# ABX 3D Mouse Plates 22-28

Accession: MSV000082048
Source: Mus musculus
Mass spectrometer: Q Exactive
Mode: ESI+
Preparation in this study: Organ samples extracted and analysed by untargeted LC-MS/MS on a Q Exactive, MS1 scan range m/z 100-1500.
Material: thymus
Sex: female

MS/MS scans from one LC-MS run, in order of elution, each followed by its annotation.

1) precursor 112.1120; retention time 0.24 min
• [55.0547, 1%] [C4H7+ (C3H7N lost)]
• [69.0450, 2%]
• [70.0654, 2%] [C4H8N+ (C3H6 lost)]
• [83.0606, 1%]
• [84.0808, 18%] [C5H10N+ (C2H4 lost)]
• [95.0240, 6%]
• [95.0603, 11%]
• [107.0008, 1%]
• [112.1120, 100%] [C7H14N+ (precursor)]
Best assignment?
Ion formula C7H14N+; adduct and structure open. May be an in-source fragment. (p = 0.99)

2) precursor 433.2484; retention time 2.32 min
• [70.0654, 32%] [C4H8N+]
• [72.0811, 8%] [C4H10N+]
• [73.9738, 6%]
• [84.0809, 15%] [C5H10N+]
• [86.0966, 100%] [C5H12N+]
• [129.1024, 28%] [C6H13N2O+]
• [130.0861, 31%] [C6H12NO2+]
• [147.1129, 50%] [C6H15N2O2+]
• [191.1921, 6%]
• [260.1968, 15%] [C12H26N3O3+ (C7H11NO2S lost)]
• [433.2491, 25%] [C19H37N4O5S+ (precursor)]
Best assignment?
Likely formula C19H36N4O5S ([M+H]+, ion C19H37N4O5S+). (p = 0.91)

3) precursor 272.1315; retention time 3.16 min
• [51.9290, 5%]
• [68.0499, 25%] [C4H6N+]
• [81.0702, 7%] [C6H9+ (C7H13NO3S lost)]
• [84.9602, 11%]
• [100.1131, 7%] [C6H14N+ (C7H8O3S lost)]
• [105.0006, 6%] [C3H5O2S+ (C10H17NO lost)]
• [108.1294, 5%]
• [132.0115, 9%] [C4H6NO2S+ (C9H16O lost)]
• [170.0265, 6%] [C7H8NO2S+ (C6H14O lost)]
• [172.0434, 45%] [C7H10NO2S+ (C6H12O lost)]
• [172.1151, 11%] [C9H18NS+ (C4H4O3 lost)]
• [182.0998, 10%] [C10H16NS+ (C3H6O3 lost)]
• [187.0790, 26%] [C9H15O2S+ (C4H7NO lost)]
• [188.0375, 7%] [C7H10NO3S+ (C6H12 lost)]
• [192.9112, 12%]
• [200.1107, 7%] [C10H18NOS+ (C3H4O2 lost)]
• [204.1053, 59%] [C9H18NO2S+ (C4H4O lost)]
• [216.1065, 7%]
• [226.1265, 25%] [C12H20NOS+ (CH2O2 lost)]
• [228.1052, 10%] [C11H18NO2S+ (C2H4O lost)]
• [254.1208, 75%] [C13H20NO2S+ (H2O lost)]
• [272.1309, 100%] [C13H22NO3S+ (precursor)]
Best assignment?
Ion formula C13H22NO3S+; adduct and structure open. Likely class: Carboxylic acids and derivatives. (p = 0.91)

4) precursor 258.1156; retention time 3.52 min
• [54.0095, 5%]
• [71.0858, 45%] [C5H11+ (C7H9NO3S lost)]
• [72.0891, 5%]
• [81.9701, 6%]
• [99.0804, 31%] [C6H11O+ (C6H9NO2S lost)]
• [114.0372, 48%] [C5H8NS+ (C7H12O3 lost)]
• [140.0681, 35%]
• [160.0427, 100%] [C6H10NO2S+ (C6H10O lost)]
• [212.1099, 11%] [C11H18NOS+ (CH2O2 lost)]
• [255.8167, 6%]
• [258.1157, 32%] [C12H20NO3S+ (precursor)]
Identity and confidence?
Likely formula C12H19NO3S ([M+H]+, ion C12H20NO3S+). (p = 0.82)

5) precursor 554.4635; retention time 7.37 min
• [58.0770, 5%]
• [65.0916, 5%]
• [73.0258, 6%]
• [75.0826, 5%]
• [89.0597, 100%]
• [90.0948, 6%]
• [133.0860, 81%]
• [142.9901, 6%]
• [165.8700, 7%]
• [177.1127, 9%]
• [327.2014, 40%] [C14H31O8+]
• [360.0991, 8%]
Identity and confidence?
Likely formula C29H60O8 ([M+NH4]+, ion C29H64NO8+). (p = 0.97).
Ranked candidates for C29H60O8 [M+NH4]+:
CCCCCCCCCCCCCCCOCCOCCOCCOCCOCCOCCOCCO (0.24)
CCCCCCCCCCCCCC(C)OCCOCCOCCOCCOCCOCCOCCO (in silico) (0.06)
none of these (0.70)

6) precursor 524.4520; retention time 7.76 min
• [59.8976, 5%]
• [87.0360, 7%]
• [89.0598, 100%]
• [113.0897, 5%]
• [133.0859, 65%]
• [177.1123, 12%]
• [184.0731, 12%]
• [193.1904, 7%]
• [195.1217, 6%]
• [283.1758, 60%] [C12H27O7+]
• [307.6686, 5%]
Identity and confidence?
Likely formula C28H58O7 ([M+NH4]+, ion C28H62NO7+). (p = 0.93).
Ranked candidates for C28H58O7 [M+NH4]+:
CCCCCCCCCCCCCCCCOCCOCCOCCOCCOCCOCCO (0.45)
CCCCCCCCCCCCCCC(C)OCCOCCOCCOCCOCCOCCO (in silico) (0.04)
none of these (0.51)
